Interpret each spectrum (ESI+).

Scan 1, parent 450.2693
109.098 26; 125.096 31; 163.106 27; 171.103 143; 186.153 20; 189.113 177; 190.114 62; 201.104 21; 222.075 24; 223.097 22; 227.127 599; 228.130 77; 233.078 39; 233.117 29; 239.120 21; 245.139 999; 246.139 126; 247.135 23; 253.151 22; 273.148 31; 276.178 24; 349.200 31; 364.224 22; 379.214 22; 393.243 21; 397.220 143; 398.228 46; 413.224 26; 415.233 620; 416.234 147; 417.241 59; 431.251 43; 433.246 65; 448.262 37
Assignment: Ion formula probably C21H40NO9+. It comes off at 257 s.
Peak formulas, by exact mass: 433.246: C21H37O9+; 415.233: C21H35O8+; 397.220: C21H33O7+; 245.139: C12H21O5+; 227.127: C12H19O4+; 189.113: C9H17O4+

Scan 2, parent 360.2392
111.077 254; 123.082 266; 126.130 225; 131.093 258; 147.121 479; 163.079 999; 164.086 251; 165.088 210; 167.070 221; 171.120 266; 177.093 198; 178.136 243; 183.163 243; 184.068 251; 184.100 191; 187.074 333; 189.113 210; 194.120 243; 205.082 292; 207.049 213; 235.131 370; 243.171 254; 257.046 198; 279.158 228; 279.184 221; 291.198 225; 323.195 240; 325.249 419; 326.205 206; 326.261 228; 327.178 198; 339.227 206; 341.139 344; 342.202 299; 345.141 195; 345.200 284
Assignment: No confident match or formula. It comes off at 257 s.

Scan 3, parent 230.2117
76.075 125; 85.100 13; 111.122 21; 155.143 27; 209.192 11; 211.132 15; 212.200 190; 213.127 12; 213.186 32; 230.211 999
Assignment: Ion C13H28NO2+, likely [M+H]+ of C13H27NO2; structure open. Class: Fatty Acyls. (p = 0.95). It comes off at 286 s.
Peak formulas, by exact mass: 230.211: precursor; 213.186: C13H25O2+; 212.200: C13H26NO+; 155.143: C10H19O+; 85.100: C6H13+; 76.075: C3H10NO+
Possible structures for C13H27NO2 [M+H]+ (probability): 51% N-(2-hydroxypropyl)decanamide, CCCCCCCCCC(=O)NCC(C)O; 49% not listed

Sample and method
Organism: Homo sapiens
Mass spectrometer: maXis
Study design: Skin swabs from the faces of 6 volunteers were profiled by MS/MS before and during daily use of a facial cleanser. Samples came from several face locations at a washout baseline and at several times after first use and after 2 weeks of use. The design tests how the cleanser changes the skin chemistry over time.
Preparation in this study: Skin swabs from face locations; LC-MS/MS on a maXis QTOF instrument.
Run details: material: facial skin swab; time: day 1, 8 hours after first use; treatment: Colgate facial cleanser
Data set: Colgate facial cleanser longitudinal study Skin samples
Keywords: Facial cleanser, skin, temporal
Repository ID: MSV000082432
